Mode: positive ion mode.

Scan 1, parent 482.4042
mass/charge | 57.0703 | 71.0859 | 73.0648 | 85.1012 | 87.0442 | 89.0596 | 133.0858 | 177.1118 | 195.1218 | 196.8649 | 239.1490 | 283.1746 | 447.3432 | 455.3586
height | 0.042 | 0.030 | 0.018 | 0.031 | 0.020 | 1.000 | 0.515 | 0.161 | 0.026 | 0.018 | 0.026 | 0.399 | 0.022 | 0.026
annotation | C4H9+ | - | - | - | - | - | - | - | - | - | - | C12H27O7+ loss of C13H29N | - | -
-> Likely formula C25H52O7 ([M+NH4]+, ion C25H56NO7+). tR 486 s.
Possible structures for C25H52O7 [M+NH4]+ (probability): CCCCCCCCCCCCCOCCOCCOCCOCCOCCOCCO 0.28; CCCCCCCCCCCC(C)OCCOCCOCCOCCOCCOCCO (in silico) 0.06; not listed 0.66

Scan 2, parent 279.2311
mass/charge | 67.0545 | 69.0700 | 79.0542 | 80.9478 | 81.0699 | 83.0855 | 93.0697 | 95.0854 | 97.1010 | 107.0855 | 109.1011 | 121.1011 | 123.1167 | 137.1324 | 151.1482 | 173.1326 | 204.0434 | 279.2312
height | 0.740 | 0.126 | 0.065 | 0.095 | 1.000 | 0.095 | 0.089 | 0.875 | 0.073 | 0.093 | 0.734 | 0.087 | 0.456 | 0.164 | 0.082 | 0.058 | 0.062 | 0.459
annotation | C5H7+ | C5H9+ | C6H7+ | - | C6H9+ loss of C12H22O2 | C6H11+ loss of C12H20O2 | C7H9+ loss of C11H22O2 | C7H11+ loss of C11H20O2 | C7H13+ loss of C11H18O2 | C8H11+ loss of C10H20O2 | C8H13+ loss of C10H18O2 | C9H13+ loss of C9H18O2 | C9H15+ loss of C9H16O2 | C10H17+ loss of C8H14O2 | C11H19+ loss of C7H12O2 | - | - | C18H31O2+ precursor
-> Composition C18H31O2+; not identified further. Likely class: Fatty Acyls. tR 488 s.

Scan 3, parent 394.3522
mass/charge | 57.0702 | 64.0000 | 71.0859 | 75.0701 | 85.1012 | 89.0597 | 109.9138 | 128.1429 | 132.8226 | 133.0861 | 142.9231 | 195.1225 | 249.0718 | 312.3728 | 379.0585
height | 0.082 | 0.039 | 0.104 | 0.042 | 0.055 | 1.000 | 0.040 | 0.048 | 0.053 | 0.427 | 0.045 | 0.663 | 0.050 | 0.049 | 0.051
annotation | C4H9+ | - | C5H11+ | - | C6H13+ | - | - | - | - | - | - | C8H19O5+ loss of C13H29N | - | - | -
-> Likely formula C21H44O5 ([M+NH4]+, ion C21H48NO5+). tR 488 s.
Possible structures for C21H44O5 [M+NH4]+ (probability): 2-[2-[2-(2-tridecoxyethoxy)ethoxy]ethoxy]ethanol, CCCCCCCCCCCCCOCCOCCOCCOCCO 0.30; 2-[2-[2-[2-(11-methyldodecoxy)ethoxy]ethoxy]ethoxy]ethanol, CC(C)CCCCCCCCCCOCCOCCOCCOCCO 0.05; not listed 0.65

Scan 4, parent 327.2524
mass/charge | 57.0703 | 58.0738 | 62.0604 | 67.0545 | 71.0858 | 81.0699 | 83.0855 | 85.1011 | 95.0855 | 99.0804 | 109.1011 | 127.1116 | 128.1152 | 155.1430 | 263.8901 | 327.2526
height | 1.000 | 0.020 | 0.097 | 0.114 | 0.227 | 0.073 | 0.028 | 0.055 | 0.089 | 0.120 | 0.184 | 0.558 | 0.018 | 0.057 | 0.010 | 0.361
annotation | C4H9+ | - | - | C5H7+ | C5H11+ | C6H9+ | - | C6H13+ | C7H11+ | C6H11O+ | C8H13+ | C8H15O+ | - | C10H19O+ loss of C9H16O3 | - | C19H35O4+ precursor
-> Composition C19H35O4+; not identified further. tR 489 s.

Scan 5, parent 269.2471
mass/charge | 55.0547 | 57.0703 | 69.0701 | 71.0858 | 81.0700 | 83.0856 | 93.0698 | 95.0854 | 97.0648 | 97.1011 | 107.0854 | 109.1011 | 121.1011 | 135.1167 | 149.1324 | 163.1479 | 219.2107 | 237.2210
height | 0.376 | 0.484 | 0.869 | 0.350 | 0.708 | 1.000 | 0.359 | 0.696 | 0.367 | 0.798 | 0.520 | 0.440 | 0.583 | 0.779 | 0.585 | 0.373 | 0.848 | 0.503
annotation | C4H7+ | C4H9+ | C5H9+ | C5H11+ loss of C12H22O2 | C6H9+ loss of C11H24O2 | C6H11+ loss of C11H22O2 | C7H9+ loss of C10H24O2 | C7H11+ loss of C10H22O2 | C6H9O+ loss of C11H24O | C7H13+ loss of C10H20O2 | C8H11+ loss of C9H22O2 | C8H13+ loss of C9H20O2 | C9H13+ loss of C8H20O2 | C10H15+ loss of C7H18O2 | - | - | C16H27+ loss of CH6O2 | C16H29O+ loss of CH4O
-> Composition C17H33O2+; not identified further. Likely class: Fatty Acyls. tR 491 s.
Possible structures for C17H34O3 [M+H-H2O]+ (probability): methyl 7-hydroxyhexadecanoate, CCCCCCCCCC(O)CCCCCC(=O)OC 0.07; methyl 10-hydroxyhexadecanoate, CCCCCCC(O)CCCCCCCCC(=O)OC 0.07; methyl 8-hydroxyhexadecanoate, CCCCCCCCC(O)CCCCCCC(=O)OC 0.06; methyl 6-hydroxyhexadecanoate, CCCCCCCCCCC(O)CCCCC(=O)OC 0.05; methyl 9-hydroxyhexadecanoate, CCCCCCCC(O)CCCCCCCC(=O)OC 0.03; not listed 0.72

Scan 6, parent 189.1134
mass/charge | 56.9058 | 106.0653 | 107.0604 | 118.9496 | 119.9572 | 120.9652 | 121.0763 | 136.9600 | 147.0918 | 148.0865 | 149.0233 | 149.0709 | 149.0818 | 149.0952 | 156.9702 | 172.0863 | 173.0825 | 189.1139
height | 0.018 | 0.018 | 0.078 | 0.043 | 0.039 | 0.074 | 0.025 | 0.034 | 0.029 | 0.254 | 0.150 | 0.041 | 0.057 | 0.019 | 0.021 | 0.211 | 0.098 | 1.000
annotation | - | C7H8N+ loss of C3H5N3 | C6H7N2+ loss of C4H6N2 | - | - | - | C7H9N2+ loss of C3H4N2 | - | C9H11N2+ loss of CH2N2 | C8H10N3+ loss of C2H3N | - | - | C7H9N4+ loss of C3H4 | - | - | C10H10N3+ loss of NH3 | C9H9N4+ loss of CH4 | C10H13N4+ precursor
-> Composition C10H13N4+; not identified further. tR 492 s.

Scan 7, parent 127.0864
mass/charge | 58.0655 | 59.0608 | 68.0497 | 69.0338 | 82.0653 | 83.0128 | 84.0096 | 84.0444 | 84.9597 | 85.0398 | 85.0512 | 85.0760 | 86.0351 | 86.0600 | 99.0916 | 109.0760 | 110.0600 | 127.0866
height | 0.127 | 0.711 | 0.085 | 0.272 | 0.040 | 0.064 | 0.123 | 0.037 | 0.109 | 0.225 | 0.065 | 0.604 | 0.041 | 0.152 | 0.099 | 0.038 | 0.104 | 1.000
annotation | C3H8N+ loss of C3H3NO | C2H7N2+ loss of C4H4O | C4H6N+ loss of C2H5NO | C4H5O+ loss of C2H6N2 | C5H8N+ loss of CH3NO | - | - | C4H6NO+ loss of C2H5N | - | C3H5N2O+ loss of C3H6 | - | C4H9N2+ loss of C2H2O | - | C4H8NO+ loss of C2H3N | C5H11N2+ loss of CO | C6H9N2+ loss of H2O | C6H8NO+ loss of NH3 | C6H11N2O+ precursor
-> Composition C6H11N2O+; not identified further. tR 493 s.

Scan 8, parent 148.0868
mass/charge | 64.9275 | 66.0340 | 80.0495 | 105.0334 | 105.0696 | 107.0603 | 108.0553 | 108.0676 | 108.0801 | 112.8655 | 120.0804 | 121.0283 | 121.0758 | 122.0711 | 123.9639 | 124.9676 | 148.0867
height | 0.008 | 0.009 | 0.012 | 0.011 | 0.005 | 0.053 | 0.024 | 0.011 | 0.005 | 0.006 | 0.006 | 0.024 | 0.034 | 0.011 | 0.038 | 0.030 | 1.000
annotation | - | C4H4N+ loss of C4H6N2 | C5H6N+ loss of C3H4N2 | - | - | C6H7N2+ loss of C2H3N | C5H6N3+ loss of C3H4 | C6H8N2+• | C7H10N+ loss of CN2 | - | - | - | C7H9N2+ loss of HCN | C6H8N3+ loss of C2H2 | - | - | C8H10N3+ precursor
-> Composition C8H10N3+; not identified further. tR 505 s.

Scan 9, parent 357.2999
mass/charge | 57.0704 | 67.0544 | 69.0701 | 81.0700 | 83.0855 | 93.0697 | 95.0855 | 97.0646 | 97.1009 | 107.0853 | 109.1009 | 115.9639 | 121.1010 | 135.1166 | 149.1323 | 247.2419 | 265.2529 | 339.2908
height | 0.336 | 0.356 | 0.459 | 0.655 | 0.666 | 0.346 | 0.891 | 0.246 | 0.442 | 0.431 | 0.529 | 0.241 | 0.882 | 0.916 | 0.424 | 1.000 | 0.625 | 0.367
annotation | C4H9+ | C5H7+ | C5H9+ | C6H9+ | C6H11+ | C7H9+ | C7H11+ | C6H9O+ | C7H13+ | C8H11+ | C8H13+ | - | C9H13+ | C10H15+ | C11H17+ | C18H31+ loss of C3H10O4 | C18H33O+ loss of C3H8O3 | C21H39O3+ loss of H2O
-> [M+H]+ of MG 18:1, C21H40O4. tR 509 s.

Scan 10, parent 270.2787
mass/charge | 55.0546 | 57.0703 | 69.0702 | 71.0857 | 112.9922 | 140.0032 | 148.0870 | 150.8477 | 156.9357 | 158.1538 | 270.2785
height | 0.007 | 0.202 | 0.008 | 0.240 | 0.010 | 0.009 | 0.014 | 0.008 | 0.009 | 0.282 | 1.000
annotation | - | C4H9+ | - | C5H11+ loss of C12H25NO | - | - | - | - | - | C9H20NO+ loss of C8H16 | C17H36NO+ precursor
-> Composition C17H36NO+; not identified further. tR 511 s.

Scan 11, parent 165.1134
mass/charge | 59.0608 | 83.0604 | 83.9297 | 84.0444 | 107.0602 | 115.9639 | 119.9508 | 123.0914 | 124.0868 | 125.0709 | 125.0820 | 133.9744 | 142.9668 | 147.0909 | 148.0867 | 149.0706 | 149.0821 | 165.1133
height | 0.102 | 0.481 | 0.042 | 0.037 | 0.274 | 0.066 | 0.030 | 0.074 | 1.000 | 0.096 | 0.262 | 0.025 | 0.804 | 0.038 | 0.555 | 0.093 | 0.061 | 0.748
annotation | C2H7N2+ loss of C6H6N2 | C4H7N2+ loss of C4H6N2 | - | - | C6H7N2+ loss of C2H6N2 | - | - | C7H11N2+ loss of CH2N2 | C6H10N3+ loss of C2H3N | - | C5H9N4+ loss of C3H4 | - | - | - | C8H10N3+ loss of NH3 | - | C7H9N4+ loss of CH4 | C8H13N4+ precursor
-> Composition C8H13N4+; not identified further. tR 524 s.

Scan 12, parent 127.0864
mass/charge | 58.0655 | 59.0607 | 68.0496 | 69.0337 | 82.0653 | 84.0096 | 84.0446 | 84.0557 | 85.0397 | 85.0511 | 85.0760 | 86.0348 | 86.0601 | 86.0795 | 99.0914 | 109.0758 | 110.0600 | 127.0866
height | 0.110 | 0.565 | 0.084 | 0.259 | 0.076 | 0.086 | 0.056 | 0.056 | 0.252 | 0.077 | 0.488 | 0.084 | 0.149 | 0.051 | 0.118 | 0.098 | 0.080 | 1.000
annotation | C3H8N+ loss of C3H3NO | C2H7N2+ loss of C4H4O | C4H6N+ loss of C2H5NO | C4H5O+ loss of C2H6N2 | C5H8N+ loss of CH3NO | - | C4H6NO+ loss of C2H5N | - | C3H5N2O+ loss of C3H6 | - | C4H9N2+ loss of C2H2O | - | C4H8NO+ loss of C2H3N | - | C5H11N2+ loss of CO | C6H9N2+ loss of H2O | C6H8NO+ loss of NH3 | C6H11N2O+ precursor
-> Composition C6H11N2O+; not identified further. tR 525 s.

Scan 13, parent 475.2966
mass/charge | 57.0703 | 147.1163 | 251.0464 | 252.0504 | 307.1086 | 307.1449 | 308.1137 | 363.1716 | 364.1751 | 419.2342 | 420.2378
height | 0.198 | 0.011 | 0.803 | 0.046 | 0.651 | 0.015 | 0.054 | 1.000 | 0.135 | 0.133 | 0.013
annotation | C4H9+ | - | C12H12O4P+ | - | C16H20O4P+ loss of C12H24 | - | - | C20H28O4P+ loss of C8H16 | - | C24H36O4P+ loss of C4H8 | -
-> Likely formula C28H43O4P ([M+H]+, ion C28H44O4P+). tR 525 s.
Possible structures for C28H43O4P [M+H]+ (probability): bis(2,4-ditert-butylphenyl) hydrogen phosphate, CC(C)(C)c1ccc(OP(=O)(O)Oc2ccc(C(C)(C)C)cc2C(C)(C)C)c(C(C)(C)C)c1 0.30; bis(2,6-ditert-butylphenyl) hydrogen phosphate, CC(C)(C)c1cccc(C(C)(C)C)c1OP(=O)(O)Oc1c(C(C)(C)C)cccc1C(C)(C)C 0.07; CC(C)(C)CC(C)(C)c1ccc(OP(=O)(O)Oc2ccc(C(C)(C)CC(C)(C)C)cc2)cc1 0.04; bis(3,5-ditert-butylphenyl) hydrogen phosphate, CC(C)(C)c1cc(OP(=O)(O)Oc2cc(C(C)(C)C)cc(C(C)(C)C)c2)cc(C(C)(C)C)c1 0.03; not listed 0.56

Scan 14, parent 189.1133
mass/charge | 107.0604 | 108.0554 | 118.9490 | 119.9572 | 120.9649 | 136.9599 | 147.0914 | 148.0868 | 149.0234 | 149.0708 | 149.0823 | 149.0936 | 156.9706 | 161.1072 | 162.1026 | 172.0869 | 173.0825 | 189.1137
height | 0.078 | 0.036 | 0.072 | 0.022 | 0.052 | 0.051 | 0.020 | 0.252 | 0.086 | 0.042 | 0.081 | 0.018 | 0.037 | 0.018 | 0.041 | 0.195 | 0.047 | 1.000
annotation | C6H7N2+ loss of C4H6N2 | C5H6N3+ loss of C5H7N | - | - | - | - | C9H11N2+ loss of CH2N2 | C8H10N3+ loss of C2H3N | - | - | C7H9N4+ loss of C3H4 | - | - | - | C9H12N3+ loss of HCN | C10H10N3+ loss of NH3 | C9H9N4+ loss of CH4 | C10H13N4+ precursor
-> Composition C10H13N4+; not identified further. tR 526 s.

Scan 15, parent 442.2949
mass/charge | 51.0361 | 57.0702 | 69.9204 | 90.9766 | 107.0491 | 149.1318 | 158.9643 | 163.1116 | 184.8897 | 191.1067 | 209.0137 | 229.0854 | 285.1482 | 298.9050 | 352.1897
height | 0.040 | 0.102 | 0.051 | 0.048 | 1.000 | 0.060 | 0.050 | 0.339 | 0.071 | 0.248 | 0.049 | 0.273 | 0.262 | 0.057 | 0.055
annotation | - | C4H9+ | - | - | C7H7O+ | C11H17+ | - | C11H15O+ | - | C12H15O2+ | - | C14H13O3+ | C18H21O3+ loss of C9H19NO | - | -
-> Likely formula C27H36O4 ([M+NH4]+, ion C27H40NO4+). Likely class: Benzene and substituted derivatives. tR 526 s.

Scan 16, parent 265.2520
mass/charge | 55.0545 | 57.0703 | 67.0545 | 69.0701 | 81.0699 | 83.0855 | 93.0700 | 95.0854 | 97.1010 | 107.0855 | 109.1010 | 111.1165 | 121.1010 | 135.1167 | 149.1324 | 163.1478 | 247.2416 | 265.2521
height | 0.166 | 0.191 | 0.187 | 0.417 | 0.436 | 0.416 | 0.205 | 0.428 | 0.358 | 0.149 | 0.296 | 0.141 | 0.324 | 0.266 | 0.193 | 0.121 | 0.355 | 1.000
annotation | C4H7+ | C4H9+ | C5H7+ loss of C13H26O | C5H9+ loss of C13H24O | C6H9+ loss of C12H24O | C6H11+ loss of C12H22O | C7H9+ loss of C11H24O | C7H11+ loss of C11H22O | C7H13+ loss of C11H20O | C8H11+ loss of C10H22O | C8H13+ loss of C10H20O | C8H15+ loss of C10H18O | C9H13+ loss of C9H20O | C10H15+ loss of C8H18O | C11H17+ loss of C7H16O | C12H19+ loss of C6H14O | C18H31+ loss of H2O | C18H33O+ precursor
-> [M+H-H2O]+ of FA 18:1, C18H34O2; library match, given at the level the spectrum supports. The chain is known only by its carbons and double bonds. tR 528 s.

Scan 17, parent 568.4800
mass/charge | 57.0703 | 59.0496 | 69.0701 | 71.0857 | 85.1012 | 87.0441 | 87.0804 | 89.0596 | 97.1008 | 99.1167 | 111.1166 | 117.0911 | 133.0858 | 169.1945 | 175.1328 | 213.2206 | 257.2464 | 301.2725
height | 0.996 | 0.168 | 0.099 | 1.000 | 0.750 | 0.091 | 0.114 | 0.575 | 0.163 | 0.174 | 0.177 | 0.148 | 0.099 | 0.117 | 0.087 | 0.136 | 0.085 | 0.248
annotation | C4H9+ | C3H7O+ | C5H9+ | C5H11+ | C6H13+ | C4H7O2+ | C5H11O+ | - | C7H13+ | C7H15+ | C8H15+ | C6H13O2+ | - | C12H25+ | C9H19O3+ | C14H29O+ | C16H33O2+ | C18H37O3+
-> Likely formula C30H62O8 ([M+NH4]+, ion C30H66NO8+). tR 530 s.

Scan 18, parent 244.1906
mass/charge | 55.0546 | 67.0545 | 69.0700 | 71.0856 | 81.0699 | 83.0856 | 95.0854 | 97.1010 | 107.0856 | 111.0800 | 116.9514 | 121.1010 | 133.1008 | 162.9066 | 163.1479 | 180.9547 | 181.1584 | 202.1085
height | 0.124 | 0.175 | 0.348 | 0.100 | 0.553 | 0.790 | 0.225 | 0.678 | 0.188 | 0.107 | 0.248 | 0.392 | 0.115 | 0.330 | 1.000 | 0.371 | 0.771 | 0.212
annotation | C4H7+ loss of C9H19NO3 | C5H7+ loss of C8H19NO3 | C5H9+ loss of C8H17NO3 | C5H11+ loss of C8H15NO3 | C6H9+ loss of C7H17NO3 | C6H11+ loss of C7H15NO3 | C7H11+ loss of C6H15NO3 | C7H13+ loss of C6H13NO3 | C8H11+ loss of C5H15NO3 | C7H11O+ loss of C6H15NO2 | - | C9H13+ loss of C4H13NO3 | C10H13+ loss of C3H13NO3 | - | C12H19+ loss of CH7NO3 | - | C12H21O+ loss of CH5NO2 | -
-> Composition C13H26NO3+; not identified further. Likely class: Fatty Acyls. tR 535 s.

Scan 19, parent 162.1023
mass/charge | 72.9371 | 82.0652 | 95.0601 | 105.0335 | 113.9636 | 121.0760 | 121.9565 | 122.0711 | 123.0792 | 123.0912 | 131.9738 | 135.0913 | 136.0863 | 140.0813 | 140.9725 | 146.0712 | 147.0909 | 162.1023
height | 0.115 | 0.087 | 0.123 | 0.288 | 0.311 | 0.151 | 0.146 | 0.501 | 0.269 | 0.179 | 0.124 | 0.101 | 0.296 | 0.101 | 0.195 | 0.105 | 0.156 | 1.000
annotation | - | C5H8N+ loss of C4H4N2 | C5H7N2+ loss of C4H5N | - | - | C7H9N2+ loss of C2H3N | - | C6H8N3+ loss of C3H4 | C6H9N3+• | C7H11N2+ loss of C2HN | - | C8H11N2+ loss of HCN | C7H10N3+ loss of C2H2 | - | - | C8H8N3+ loss of CH4 | - | C9H12N3+ precursor
-> Composition C9H12N3+; not identified further. tR 542 s.

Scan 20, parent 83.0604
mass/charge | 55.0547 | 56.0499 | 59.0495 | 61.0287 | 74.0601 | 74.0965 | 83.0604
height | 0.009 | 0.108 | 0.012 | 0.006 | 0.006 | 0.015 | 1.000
annotation | - | C3H6N+ loss of HCN | - | - | - | - | C4H7N2+ precursor
-> Likely formula C4H6N2 ([M+H]+, ion C4H7N2+). tR 552 s.
Possible structures for C4H6N2 [M+H]+ (probability): Fomepizole, Cc1cn[nH]c1 0.19; 4-methylimidazole, Cc1cnc[nH]1 0.07; not listed 0.74

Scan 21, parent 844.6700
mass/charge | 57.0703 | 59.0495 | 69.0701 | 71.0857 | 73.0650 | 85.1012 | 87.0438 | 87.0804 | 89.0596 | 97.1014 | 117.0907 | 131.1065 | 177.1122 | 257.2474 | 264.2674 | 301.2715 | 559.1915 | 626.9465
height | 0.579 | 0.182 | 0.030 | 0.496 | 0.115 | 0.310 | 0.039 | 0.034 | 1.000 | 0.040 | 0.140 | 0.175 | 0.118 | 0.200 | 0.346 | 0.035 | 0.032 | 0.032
annotation | C4H9+ | C3H7O+ | - | C5H11+ | C4H9O+ | C6H13+ | - | - | - | - | C6H13O2+ | C7H15O2+ | - | C16H33O2+ | C18H34N+ | - | - | -
-> Composition C44H94NO13+; not identified further. tR 568 s.

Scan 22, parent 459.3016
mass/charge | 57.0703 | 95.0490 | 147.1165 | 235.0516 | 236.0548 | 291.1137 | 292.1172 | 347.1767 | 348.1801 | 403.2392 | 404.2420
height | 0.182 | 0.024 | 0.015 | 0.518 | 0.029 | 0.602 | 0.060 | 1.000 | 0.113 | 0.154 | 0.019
annotation | C4H9+ | - | - | C12H12O3P+ | - | C16H20O3P+ loss of C12H24 | - | C20H28O3P+ loss of C8H16 | - | C24H36O3P+ loss of C4H8 | -
-> Likely formula C28H43O3P ([M+H]+, ion C28H44O3P+). tR 568 s.
Possible structures for C28H43O3P [M+H]+ (probability): bis(2,4-ditert-butylphenyl) hydrogen phosphite, CC(C)(C)c1ccc(OP(O)Oc2ccc(C(C)(C)C)cc2C(C)(C)C)c(C(C)(C)C)c1 0.49; bis(3,5-ditert-butylphenyl) hydrogen phosphite, CC(C)(C)c1cc(OP(O)Oc2cc(C(C)(C)C)cc(C(C)(C)C)c2)cc(C(C)(C)C)c1 0.03; bis(3,4-ditert-butylphenyl) hydrogen phosphite, CC(C)(C)c1ccc(OP(O)Oc2ccc(C(C)(C)C)c(C(C)(C)C)c2)cc1C(C)(C)C 0.03; not listed 0.45

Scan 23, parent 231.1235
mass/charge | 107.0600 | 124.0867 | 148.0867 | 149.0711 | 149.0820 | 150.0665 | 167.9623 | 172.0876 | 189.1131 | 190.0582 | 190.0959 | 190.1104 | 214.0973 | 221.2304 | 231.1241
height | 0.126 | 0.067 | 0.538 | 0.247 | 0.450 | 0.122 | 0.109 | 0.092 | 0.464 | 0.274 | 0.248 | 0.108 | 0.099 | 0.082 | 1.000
annotation | C6H7N2+ loss of C6H8N2O | C6H10N3+ loss of C6H5NO | C8H10N3+ loss of C4H5NO | C8H9N2O+ loss of C4H6N2 | C7H9N4+ loss of C5H6O | C7H8N3O+ loss of C5H7N | - | C10H10N3+ loss of C2H5NO | C10H13N4+ loss of C2H2O | - | - | C11H14N2O+• | C12H12N3O+ loss of NH3 | - | C12H15N4O+ precursor
-> Composition C12H15N4O+; not identified further. tR 569 s.

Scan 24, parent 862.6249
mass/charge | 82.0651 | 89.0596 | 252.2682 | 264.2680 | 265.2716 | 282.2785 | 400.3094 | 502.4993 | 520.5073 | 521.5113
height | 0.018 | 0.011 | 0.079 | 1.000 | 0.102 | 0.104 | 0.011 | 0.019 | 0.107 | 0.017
annotation | C5H8N+ | - | C17H34N+ | C18H34N+ | - | C18H36NO+ | - | C34H64NO+ | C34H66NO2+ | -
-> Lipid Hex2Cer 18:1;O2/16:0 (C46H87NO13, [M+H]+), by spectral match. Double-bond positions are not determined. tR 570 s.

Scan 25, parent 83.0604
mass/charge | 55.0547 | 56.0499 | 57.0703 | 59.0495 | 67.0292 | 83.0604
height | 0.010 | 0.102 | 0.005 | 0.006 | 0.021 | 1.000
annotation | - | C3H6N+ loss of HCN | - | - | C3H3N2+ loss of CH4 | C4H7N2+ precursor
-> Likely formula C4H6N2 ([M+H]+, ion C4H7N2+). tR 583 s.
Possible structures for C4H6N2 [M+H]+ (probability): 1-Methylimidazole, Cn1ccnc1 0.35; 4-methylimidazole, Cc1cnc[nH]1 0.14; Fomepizole, Cc1cn[nH]c1 0.06; 2-Methylimidazole, Cc1ncc[nH]1 0.06; not listed 0.39

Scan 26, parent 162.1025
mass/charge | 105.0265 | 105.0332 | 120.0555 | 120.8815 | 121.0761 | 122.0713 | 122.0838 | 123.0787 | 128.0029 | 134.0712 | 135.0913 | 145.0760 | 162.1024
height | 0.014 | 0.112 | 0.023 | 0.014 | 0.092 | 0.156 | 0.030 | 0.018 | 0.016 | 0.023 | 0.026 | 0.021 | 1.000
annotation | - | - | C6H6N3+ loss of C3H6 | - | C7H9N2+ loss of C2H3N | C6H8N3+ loss of C3H4 | C7H10N2+• | - | - | C7H8N3+ loss of C2H4 | C8H11N2+ loss of HCN | C9H9N2+ loss of NH3 | C9H12N3+ precursor
-> Composition C9H12N3+; not identified further. tR 587 s.

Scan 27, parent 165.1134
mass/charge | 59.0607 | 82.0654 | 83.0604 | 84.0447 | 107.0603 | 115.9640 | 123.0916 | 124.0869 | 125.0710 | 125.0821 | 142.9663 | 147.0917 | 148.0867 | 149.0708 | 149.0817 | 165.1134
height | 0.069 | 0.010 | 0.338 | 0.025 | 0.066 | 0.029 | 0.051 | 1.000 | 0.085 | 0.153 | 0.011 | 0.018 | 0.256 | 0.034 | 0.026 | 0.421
annotation | C2H7N2+ loss of C6H6N2 | - | C4H7N2+ loss of C4H6N2 | - | C6H7N2+ loss of C2H6N2 | - | C7H11N2+ loss of CH2N2 | C6H10N3+ loss of C2H3N | - | C5H9N4+ loss of C3H4 | - | - | C8H10N3+ loss of NH3 | - | - | C8H13N4+ precursor
-> Composition C8H13N4+; not identified further. tR 588 s.

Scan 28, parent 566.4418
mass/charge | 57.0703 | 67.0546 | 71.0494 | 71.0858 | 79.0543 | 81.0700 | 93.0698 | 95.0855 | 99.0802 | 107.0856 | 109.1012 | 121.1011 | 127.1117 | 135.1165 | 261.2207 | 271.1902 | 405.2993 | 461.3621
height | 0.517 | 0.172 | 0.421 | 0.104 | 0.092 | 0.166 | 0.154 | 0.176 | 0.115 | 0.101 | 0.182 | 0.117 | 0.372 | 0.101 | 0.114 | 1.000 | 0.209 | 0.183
annotation | C4H9+ | C5H7+ | C4H7O+ | C5H11+ | C6H7+ | C6H9+ | C7H9+ | C7H11+ | C6H11O+ | C8H11+ | C8H13+ | C9H13+ | C8H15O+ | C10H15+ | C18H29O+ | C15H27O4+ | C25H41O4+ loss of C8H19NO2 | C29H49O4+ loss of C4H11NO2
-> triacylglycerol; TG 30:3; C33H56O6; [M+NH4]+. Only the total of carbons and double bonds is known. tR 590 s.

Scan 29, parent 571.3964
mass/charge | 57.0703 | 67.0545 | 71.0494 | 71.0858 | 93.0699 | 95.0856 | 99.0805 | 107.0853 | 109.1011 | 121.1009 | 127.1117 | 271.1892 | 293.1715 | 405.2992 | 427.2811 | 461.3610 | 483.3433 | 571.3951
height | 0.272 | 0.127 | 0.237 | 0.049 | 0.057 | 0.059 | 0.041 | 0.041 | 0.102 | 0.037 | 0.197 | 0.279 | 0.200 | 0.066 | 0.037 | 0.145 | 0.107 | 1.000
annotation | C4H9+ | C5H7+ | C4H7O+ | C5H11+ | C7H9+ | C7H11+ | C6H11O+ | C8H11+ | C8H13+ | C9H13+ | C8H15O+ | C15H27O4+ | C15H26NaO4+ | - | C25H40NaO4+ loss of C8H16O2 | - | C29H48NaO4+ loss of C4H8O2 | C33H56NaO6+ precursor
-> Likely formula C33H56O6 ([M+Na]+, ion C33H56NaO6+). Likely class: Glycerolipids. tR 590 s.

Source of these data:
Source given for the study: food fermentation metagenome
Mass spectrometer: Q Exactive
Preparation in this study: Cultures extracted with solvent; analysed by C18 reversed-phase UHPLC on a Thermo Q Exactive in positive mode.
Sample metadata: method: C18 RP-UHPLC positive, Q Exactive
Title: cheese cultures - Jan 2018
